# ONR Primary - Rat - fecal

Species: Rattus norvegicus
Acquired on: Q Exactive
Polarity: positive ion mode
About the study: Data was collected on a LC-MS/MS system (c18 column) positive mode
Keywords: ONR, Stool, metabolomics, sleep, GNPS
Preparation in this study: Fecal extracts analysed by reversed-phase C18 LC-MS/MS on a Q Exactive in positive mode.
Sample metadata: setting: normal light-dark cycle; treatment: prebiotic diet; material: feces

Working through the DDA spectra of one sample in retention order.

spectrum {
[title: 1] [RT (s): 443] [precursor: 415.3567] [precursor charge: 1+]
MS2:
81.0700 [13] [C6H9+] 83.0857 [8] [C6H11+] 95.0856 [25] [C7H11+] 97.0648 [11] [C6H9O+] 107.0856 [9] [C8H11+] 109.1013 [27] [C8H13+]
111.0805 [27] [C7H11O+] 119.0856 [27] [C9H11+] 121.1012 [10] [C9H13+] 123.1167 [11] [C9H15+] 133.1011 [15] [C10H13+] 135.1171 [11] [C10H15+]
137.0962 [20] [C9H13O+] 147.1168 [20] [C11H15+] 149.1325 [9] [C11H17+] 171.1169 [22] [C13H15+] 173.1325 [10] [C13H17+] 289.2520 [14] [C20H33O+ loss of C8H14O]
379.3364 [36] [C28H43+ loss of 2 H2O] 397.3467 [100] [C28H45O+ loss of H2O] 398.3508 [18] 415.3589 [17] [C28H47O2+ (precursor)]
}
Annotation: C28H47O2+; most likely C28H46O2 as [M+H]+. No structure assigned. Class: Steroids and steroid derivatives. (p = 0.88)

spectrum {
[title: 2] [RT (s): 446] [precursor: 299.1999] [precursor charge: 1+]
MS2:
80.9483 [8] 83.0863 [5] [C6H11+] 107.0855 [12] [C8H11+ loss of C12H16O2] 121.1010 [9] [C9H13+ loss of C11H14O2] 130.8666 [5] 131.0860 [12] [C10H11+ loss of C10H16O2]
145.1014 [49] [C11H13+ loss of C9H14O2] 155.0856 [8] [C12H11+ loss of C8H16O2] 171.1173 [5] [C13H15+ loss of C7H12O2] 183.1172 [6] [C14H15+ loss of C6H12O2] 197.1332 [8] [C15H17+ loss of C5H10O2] 211.1482 [19] [C16H19+ loss of C4H8O2]
253.1951 [55] [C19H25+ loss of CH2O2] 299.2002 [100] [C20H27O2+ (precursor)]
}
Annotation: Ion formula C20H27O2+; adduct and structure open. Class: Prenol lipids. (p = 1.00)

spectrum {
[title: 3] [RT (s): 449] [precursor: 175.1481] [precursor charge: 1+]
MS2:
81.0702 [11] [C6H9+ loss of C7H10] 88.0218 [8] 88.9105 [4] 93.0698 [5] [C7H9+ loss of C6H10] 95.0857 [20] [C7H11+ loss of C6H8] 105.0700 [28] [C8H9+ loss of C5H10]
119.0860 [40] [C9H11+ loss of C4H8] 130.0322 [5] 132.0808 [8] 133.1011 [34] [C10H13+ loss of C3H6] 147.1164 [11] [C11H15+ loss of C2H4] 151.9399 [6]
175.1483 [100] [C13H19+ (precursor)]
}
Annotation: Ion formula C13H19+; adduct and structure open. (p = 1.00)

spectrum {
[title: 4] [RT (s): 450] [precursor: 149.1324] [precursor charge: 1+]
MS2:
55.0548 [4] [C4H7+ loss of C7H10] 65.0392 [4] [C5H5+ loss of C6H12] 69.0702 [7] [C5H9+ loss of C6H8] 79.0546 [7] [C6H7+ loss of C5H10] 80.9482 [7] 81.0701 [8] [C6H9+ loss of C5H8]
91.0540 [8] [C7H7+ loss of C4H10] 93.0700 [100] [C7H9+ loss of C4H8] 105.0333 [7] 105.0698 [8] [C8H9+ loss of C3H8] 107.0856 [68] [C8H11+ loss of C3H6] 108.0892 [6]
111.9854 [4] 121.0286 [9] 121.1012 [33] [C9H13+ loss of C2H4] 149.1325 [68] [C11H17+ (precursor)]
}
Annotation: Ion formula C11H17+; adduct and structure open. (p = 1.00)

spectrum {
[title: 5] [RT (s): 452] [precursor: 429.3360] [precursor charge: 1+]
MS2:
69.0703 [39] [C5H9+] 71.0859 [33] [C5H11+] 81.0701 [26] [C6H9+] 83.0858 [34] [C6H11+] 95.0856 [72] [C7H11+] 107.0854 [42] [C8H11+]
109.1013 [25] [C8H13+] 121.1012 [33] [C9H13+] 143.0856 [57] [C11H11+] 145.1013 [28] [C11H13+] 149.0960 [38] [C10H13O+] 163.0754 [25] [C10H11O2+]
197.1329 [26] [C15H17+] 205.1219 [30] [C13H17O2+] 257.2263 [55] [C19H29+ loss of C9H16O3] 289.2508 [29] 317.2472 [68] [C21H33O2+ loss of C7H12O] 351.3042 [79] [C26H39+ loss of C2H6O3]
369.3142 [42] [C26H41O+ loss of C2H4O2] 393.3149 [50] [C28H41O+ loss of 2 H2O] 411.3259 [100] [C28H43O2+ loss of H2O] 429.3368 [73] [C28H45O3+ (precursor)]
}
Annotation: Ion formula C28H45O3+; adduct and structure open. (p = 1.00)

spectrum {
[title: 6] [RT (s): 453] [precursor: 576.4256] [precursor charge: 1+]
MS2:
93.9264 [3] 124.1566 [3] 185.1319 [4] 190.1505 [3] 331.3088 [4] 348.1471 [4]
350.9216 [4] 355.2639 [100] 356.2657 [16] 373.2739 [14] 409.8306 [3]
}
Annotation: Unknown.

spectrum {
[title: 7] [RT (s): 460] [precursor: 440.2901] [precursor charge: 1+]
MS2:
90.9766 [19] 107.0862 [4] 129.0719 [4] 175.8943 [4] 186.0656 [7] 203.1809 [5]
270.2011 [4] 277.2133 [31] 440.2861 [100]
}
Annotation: Not annotated.

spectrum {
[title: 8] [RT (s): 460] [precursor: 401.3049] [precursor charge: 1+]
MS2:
69.9121 [3] 71.0860 [3] 81.0705 [3] 95.0854 [5] [C7H11+] 109.1012 [4] [C8H13+] 142.0604 [4]
149.0962 [100] [C10H13O+] 153.0913 [4] [C9H13O2+] 161.1328 [4] [C12H17+] 165.0914 [8] [C10H13O2+] 175.1125 [20] [C12H15O+] 189.1279 [28] [C13H17O+]
203.1439 [15] [C14H19O+ loss of C12H22O2] 257.2276 [16] [C19H29+ loss of C7H12O3] 270.9737 [4] 311.2942 [19] 312.2990 [5] 346.9093 [4]
355.3381 [5]
}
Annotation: Tentative composition C26H41O3+. (p = 0.89)
